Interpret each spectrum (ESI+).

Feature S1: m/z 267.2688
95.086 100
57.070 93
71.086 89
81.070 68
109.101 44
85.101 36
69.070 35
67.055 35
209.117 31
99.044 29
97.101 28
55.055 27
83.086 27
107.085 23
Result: The ion is C18H35O+. tR 0.5 min.
Fragment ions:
m/z 55.055 C4H7+
m/z 57.070 C4H9+
m/z 67.055 C5H7+
m/z 69.070 C5H9+
m/z 71.086 C5H11+
m/z 81.070 C6H9+
m/z 83.086 C6H11+
m/z 85.101 C6H13+
m/z 95.086 C7H11+
m/z 97.101 C7H13+
m/z 107.085 C8H11+
m/z 109.101 C8H13+

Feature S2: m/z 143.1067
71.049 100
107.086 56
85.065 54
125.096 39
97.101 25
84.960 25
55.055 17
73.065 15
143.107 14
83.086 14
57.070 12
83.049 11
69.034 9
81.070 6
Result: Ion C8H15O2+, likely [M+H]+ of C8H14O2; structure open. tR 0.8 min.
Fragment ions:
m/z 55.055 C4H7+ (C4H8O2 lost)
m/z 57.070 C4H9+ (C4H6O2 lost)
m/z 69.034 C4H5O+ (C4H10O lost)
m/z 71.049 C4H7O+ (C4H8O lost)
m/z 73.065 C4H9O+ (C4H6O lost)
m/z 81.070 C6H9+ (C2H6O2 lost)
m/z 83.049 C5H7O+ (C3H8O lost)
m/z 83.086 C6H11+ (C2H4O2 lost)
m/z 85.065 C5H9O+ (C3H6O lost)
m/z 97.101 C7H13+ (CH2O2 lost)
m/z 107.086 C8H11+ (2 H2O lost)
m/z 125.096 C8H13O+ (H2O lost)
m/z 143.107 C8H15O2+ precursor

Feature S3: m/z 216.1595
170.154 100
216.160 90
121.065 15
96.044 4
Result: Ion C11H22NO3+, likely [M+H]+ of C11H21NO3; structure open. tR 1.0 min.
Fragment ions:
m/z 121.065 C8H9O+ (C3H13NO2 lost)
m/z 170.154 C10H20NO+ (CH2O2 lost)
m/z 216.160 C11H22NO3+ precursor
Structure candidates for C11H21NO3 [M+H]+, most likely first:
CCC(C)C(NC(C)CC(C)=O)C(=O)O: 11%
O=C(O)C1(NCCCCCO)CCCC1 (in silico): 7%
not listed: 82%

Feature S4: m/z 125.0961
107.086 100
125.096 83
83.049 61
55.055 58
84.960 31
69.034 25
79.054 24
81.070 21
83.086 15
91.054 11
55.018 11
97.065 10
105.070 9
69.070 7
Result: The ion is C8H13O+. tR 1.0 min.
Fragment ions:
m/z 55.018 C3H3O+ (C5H10 lost)
m/z 55.055 C4H7+ (C4H6O lost)
m/z 69.034 C4H5O+ (C4H8 lost)
m/z 69.070 C5H9+ (C3H4O lost)
m/z 79.054 C6H7+ (C2H6O lost)
m/z 81.070 C6H9+ (C2H4O lost)
m/z 83.049 C5H7O+ (C3H6 lost)
m/z 83.086 C6H11+ (C2H2O lost)
m/z 91.054 C7H7+ (CH6O lost)
m/z 97.065 C6H9O+ (C2H4 lost)
m/z 107.086 C8H11+ (H2O lost)
m/z 125.096 C8H13O+ precursor

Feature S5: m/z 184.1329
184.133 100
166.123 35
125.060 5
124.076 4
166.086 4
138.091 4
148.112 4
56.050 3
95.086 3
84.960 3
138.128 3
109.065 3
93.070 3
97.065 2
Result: The ion is C10H18NO2+. tR 0.8 min.
Fragment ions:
m/z 56.050 C3H6N+
m/z 93.070 C7H9+ (C3H9NO2 lost)
m/z 95.086 C7H11+ (C3H7NO2 lost)
m/z 97.065 C6H9O+ (C4H9NO lost)
m/z 109.065 C7H9O+ (C3H9NO lost)
m/z 124.076 C7H10NO+ (C3H8O lost)
m/z 125.060 C7H9O2+ (C3H9N lost)
m/z 138.091 C8H12NO+ (C2H6O lost)
m/z 138.128 C9H16N+ (CH2O2 lost)
m/z 148.112 C10H14N+ (2 H2O lost)
m/z 166.123 C10H16NO+ (H2O lost)
m/z 184.133 C10H18NO2+ precursor

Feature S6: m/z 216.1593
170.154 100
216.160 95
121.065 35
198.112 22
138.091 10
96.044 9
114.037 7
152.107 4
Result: Ion C11H22NO3+, likely [M+H]+ of C11H21NO3; structure open. tR 0.8 min.
Fragment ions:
m/z 96.044 C5H6NO+
m/z 121.065 C8H9O+ (C3H13NO2 lost)
m/z 138.091 C8H12NO+ (C3H10O2 lost)
m/z 152.107 C9H14NO+ (C2H8O2 lost)
m/z 170.154 C10H20NO+ (CH2O2 lost)
m/z 216.160 C11H22NO3+ precursor
Structure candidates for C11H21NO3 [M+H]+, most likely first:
CCC(C)C(NC(C)CC(C)=O)C(=O)O: 9%
CC(=O)CC(C)NC(CC(C)C)C(=O)O: 3%
not listed: 88%

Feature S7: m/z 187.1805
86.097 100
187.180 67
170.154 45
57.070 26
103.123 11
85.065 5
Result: Ion C10H23N2O+, likely [M+H]+ of C10H22N2O; structure open. tR 0.7 min.
Fragment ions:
m/z 57.070 C4H9+
m/z 85.065 C5H9O+
m/z 86.097 C5H12N+
m/z 103.123 C5H15N2+ (C5H8O lost)
m/z 170.154 C10H20NO+ (NH3 lost)
m/z 187.180 C10H23N2O+ precursor
Structure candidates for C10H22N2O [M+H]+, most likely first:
C5:0 Cadaverine, CCCCC(=O)NCCCCCN (in silico): 6%
N-(5-aminopentyl)-3-methylbutanamide, CC(C)CC(=O)NCCCCCN (in silico): 5%
not listed: 89%

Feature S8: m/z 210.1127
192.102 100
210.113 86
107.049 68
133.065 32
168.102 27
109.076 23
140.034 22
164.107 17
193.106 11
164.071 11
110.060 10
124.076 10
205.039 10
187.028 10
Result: Ion C11H16NO3+, likely [M+H]+ of C11H15NO3; structure open. tR 1.0 min.
Fragment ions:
m/z 107.049 C7H7O+
m/z 110.060 C6H8NO+
m/z 124.076 C7H10NO+ (C4H6O2 lost)
m/z 133.065 C9H9O+ (C2H7NO2 lost)
m/z 140.034 C6H6NO3+ (C5H10 lost)
m/z 164.071 C9H10NO2+ (C2H6O lost)
m/z 164.107 C10H14NO+ (CH2O2 lost)
m/z 168.102 C9H14NO2+ (C2H2O lost)
m/z 192.102 C11H14NO2+ (H2O lost)
m/z 210.113 C11H16NO3+ precursor

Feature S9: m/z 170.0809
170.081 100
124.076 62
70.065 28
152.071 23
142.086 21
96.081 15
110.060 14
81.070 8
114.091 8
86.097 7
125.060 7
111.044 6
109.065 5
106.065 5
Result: The ion is C8H12NO3+. tR 0.7 min.
Fragment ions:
m/z 70.065 C4H8N+
m/z 81.070 C6H9+ (C2H3NO3 lost)
m/z 86.097 C5H12N+ (C3O3 lost)
m/z 96.081 C6H10N+ (C2H2O3 lost)
m/z 106.065 C7H8N+ (CH2O2 + H2O lost)
m/z 109.065 C7H9O+ (CH3NO2 lost)
m/z 110.060 C6H8NO+ (C2H4O2 lost)
m/z 111.044 C6H7O2+ (C2H5NO lost)
m/z 114.091 C6H12NO+ (C2O2 lost)
m/z 124.076 C7H10NO+ (CH2O2 lost)
m/z 125.060 C7H9O2+ (CH3NO lost)
m/z 142.086 C7H12NO2+ (CO lost)
m/z 152.071 C8H10NO2+ (H2O lost)
m/z 170.081 C8H12NO3+ precursor

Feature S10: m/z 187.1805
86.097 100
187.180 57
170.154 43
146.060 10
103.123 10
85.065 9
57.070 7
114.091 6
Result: The ion is C10H23N2O+. tR 1.0 min.
Fragment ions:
m/z 57.070 C4H9+
m/z 85.065 C5H9O+
m/z 86.097 C5H12N+
m/z 103.123 C5H15N2+ (C5H8O lost)
m/z 114.091 C6H12NO+ (C4H11N lost)
m/z 170.154 C10H20NO+ (NH3 lost)
m/z 187.180 C10H23N2O+ precursor

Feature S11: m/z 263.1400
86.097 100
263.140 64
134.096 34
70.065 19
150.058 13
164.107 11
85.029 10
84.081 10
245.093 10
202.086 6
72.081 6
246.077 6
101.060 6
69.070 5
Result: Formula C11H22N2O3S, ion [M+H]+. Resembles H-Ile-Met-OH (CCC(C)C(N)C(=O)NC(CCSC)C(=O)O) but not peak for peak; possibly an isomer. Alternative with the same formula: Leu-met (CSCCC(NC(=O)C(N)CC(C)C)C(=O)O). tR 1.1 min.
Fragment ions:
m/z 69.070 C5H9+
m/z 70.065 C4H8N+
m/z 72.081 C4H10N+
m/z 84.081 C5H10N+
m/z 86.097 C5H12N+
m/z 150.058 C5H12NO2S+
m/z 263.140 C11H23N2O3S+ precursor

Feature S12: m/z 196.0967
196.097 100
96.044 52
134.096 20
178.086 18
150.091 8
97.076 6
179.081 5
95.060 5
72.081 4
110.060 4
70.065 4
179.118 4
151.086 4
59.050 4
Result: The ion is C10H14NO3+. tR 0.6 min.
Fragment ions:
m/z 59.050 C3H7O+
m/z 70.065 C4H8N+
m/z 72.081 C4H10N+
m/z 96.044 C5H6NO+
m/z 110.060 C6H8NO+ (C4H6O2 lost)
m/z 134.096 C9H12N+ (CH2O3 lost)
m/z 150.091 C9H12NO+ (CH2O2 lost)
m/z 178.086 C10H12NO2+ (H2O lost)
m/z 196.097 C10H14NO3+ precursor

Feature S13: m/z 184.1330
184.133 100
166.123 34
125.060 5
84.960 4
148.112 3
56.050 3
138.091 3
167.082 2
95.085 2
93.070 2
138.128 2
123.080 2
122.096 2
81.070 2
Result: The ion is C10H18NO2+. tR 1.0 min.
Fragment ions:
m/z 56.050 C3H6N+
m/z 81.070 C6H9+
m/z 93.070 C7H9+ (C3H9NO2 lost)
m/z 95.085 C7H11+ (C3H7NO2 lost)
m/z 122.096 C8H12N+ (C2H6O2 lost)
m/z 123.080 C8H11O+ (C2H7NO lost)
m/z 125.060 C7H9O2+ (C3H9N lost)
m/z 138.091 C8H12NO+ (C2H6O lost)
m/z 138.128 C9H16N+ (CH2O2 lost)
m/z 148.112 C10H14N+ (2 H2O lost)
m/z 166.123 C10H16NO+ (H2O lost)
m/z 184.133 C10H18NO2+ precursor

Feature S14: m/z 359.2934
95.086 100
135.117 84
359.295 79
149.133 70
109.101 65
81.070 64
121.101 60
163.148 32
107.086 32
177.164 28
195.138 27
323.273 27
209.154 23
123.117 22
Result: Level 2: Lithocholic acid | C24H40O3 | [M+H-H2O]+ | CC(CCC(=O)O)C1CCC2C3CCC4CC(O)CCC4(C)C3CCC12C. tR 0.4 min.
Fragment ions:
m/z 81.070 C6H9+
m/z 95.086 C7H11+
m/z 107.086 C8H11+
m/z 109.101 C8H13+
m/z 123.117 C9H15+
m/z 149.133 C11H17+
m/z 163.148 C12H19+
m/z 177.164 C13H21+
m/z 195.138 C12H19O2+
m/z 209.154 C13H21O2+
m/z 323.273 C24H35+ (2 H2O lost)
m/z 359.295 C24H39O2+ precursor

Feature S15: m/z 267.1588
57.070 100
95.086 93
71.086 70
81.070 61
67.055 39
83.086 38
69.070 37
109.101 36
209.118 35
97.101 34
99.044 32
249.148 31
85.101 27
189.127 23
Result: The ion is C15H23O4+. tR 0.5 min.
Fragment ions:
m/z 57.070 C4H9+
m/z 67.055 C5H7+
m/z 69.070 C5H9+
m/z 71.086 C5H11+
m/z 81.070 C6H9+
m/z 83.086 C6H11+
m/z 85.101 C6H13+
m/z 95.086 C7H11+
m/z 97.101 C7H13+
m/z 99.044 C5H7O2+
m/z 109.101 C8H13+
m/z 189.127 C13H17O+ (C2H6O3 lost)
m/z 209.118 C12H17O3+ (C3H6O lost)
m/z 249.148 C15H21O3+ (H2O lost)

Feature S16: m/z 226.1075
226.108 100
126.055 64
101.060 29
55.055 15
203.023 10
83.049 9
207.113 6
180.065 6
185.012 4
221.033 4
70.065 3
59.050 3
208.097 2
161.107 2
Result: Ion C11H16NO4+, likely [M+H]+ of C11H15NO4; structure open. tR 0.9 min.
Fragment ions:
m/z 55.055 C4H7+
m/z 59.050 C3H7O+
m/z 70.065 C4H8N+
m/z 83.049 C5H7O+
m/z 101.060 C5H9O2+
m/z 126.055 C6H8NO2+
m/z 180.065 C9H10NO3+ (C2H6O lost)
m/z 226.108 C11H16NO4+ precursor
Structure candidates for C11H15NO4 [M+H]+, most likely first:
5-(3-hydroxy-2-methyl-4-oxo-1-pyridinyl)pentanoic acid, Cc1c(O)c(=O)ccn1CCCCC(=O)O: 17%
Cc1cc(O)cc(=O)n1CCCCC(=O)O (in silico): 6%
not listed: 77%

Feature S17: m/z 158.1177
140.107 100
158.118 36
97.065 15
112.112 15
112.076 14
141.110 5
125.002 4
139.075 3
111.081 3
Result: Ion C8H16NO2+, likely [M+H]+ of C8H15NO2; structure open. tR 0.9 min.
Fragment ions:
m/z 97.065 C6H9O+ (C2H7NO lost)
m/z 112.076 C6H10NO+ (C2H6O lost)
m/z 112.112 C7H14N+ (CH2O2 lost)
m/z 140.107 C8H14NO+ (H2O lost)
m/z 158.118 C8H16NO2+ precursor

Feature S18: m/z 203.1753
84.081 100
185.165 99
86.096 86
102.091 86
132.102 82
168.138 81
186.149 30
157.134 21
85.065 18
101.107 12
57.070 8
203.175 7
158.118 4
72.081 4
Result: The ion is C10H23N2O2+. tR 0.6 min.
Fragment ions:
m/z 57.070 C4H9+
m/z 84.081 C5H10N+
m/z 85.065 C5H9O+
m/z 86.096 C5H12N+
m/z 101.107 C5H13N2+
m/z 102.091 C5H12NO+
m/z 132.102 C6H14NO2+ (C4H9N lost)
m/z 157.134 C8H17N2O+ (C2H6O lost)
m/z 158.118 C8H16NO2+ (C2H7N lost)
m/z 168.138 C10H18NO+ (H2O + NH3 lost)
m/z 185.165 C10H21N2O+ (H2O lost)
m/z 186.149 C10H20NO2+ (NH3 lost)
m/z 203.175 C10H23N2O2+ precursor

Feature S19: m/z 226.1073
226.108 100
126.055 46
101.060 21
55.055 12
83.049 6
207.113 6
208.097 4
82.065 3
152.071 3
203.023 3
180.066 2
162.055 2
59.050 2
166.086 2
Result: Ion C11H16NO4+, likely [M+H]+ of C11H15NO4; structure open. tR 0.8 min.
Fragment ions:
m/z 55.055 C4H7+
m/z 59.050 C3H7O+
m/z 82.065 C5H8N+
m/z 83.049 C5H7O+
m/z 101.060 C5H9O2+
m/z 126.055 C6H8NO2+
m/z 152.071 C8H10NO2+ (C3H6O2 lost)
m/z 162.055 C9H8NO2+ (C2H8O2 lost)
m/z 166.086 C9H12NO2+ (C2H4O2 lost)
m/z 180.066 C9H10NO3+ (C2H6O lost)
m/z 208.097 C11H14NO3+ (H2O lost)
m/z 226.108 C11H16NO4+ precursor
Structure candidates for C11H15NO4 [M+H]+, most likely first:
5-(3-hydroxy-2-methyl-4-oxo-1-pyridinyl)pentanoic acid, Cc1c(O)c(=O)ccn1CCCCC(=O)O: 17%
Cc1cc(O)cc(=O)n1CCCCC(=O)O (in silico): 6%
not listed: 77%

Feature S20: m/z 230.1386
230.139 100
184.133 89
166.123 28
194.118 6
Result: The ion is C11H20NO4+. tR 0.9 min.
Fragment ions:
m/z 166.123 C10H16NO+ (CH2O2 + H2O lost)
m/z 184.133 C10H18NO2+ (CH2O2 lost)
m/z 194.118 C11H16NO2+ (2 H2O lost)
m/z 230.139 C11H20NO4+ precursor

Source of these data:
Species: Homo sapiens
Instrument: Q Exactive
Material: feces
Extract: ethanol-water (9:1)
Clinical group: healthy
Method: C18 positive ESI, Q Exactive
Title: Amerindians UrbanizationGradient
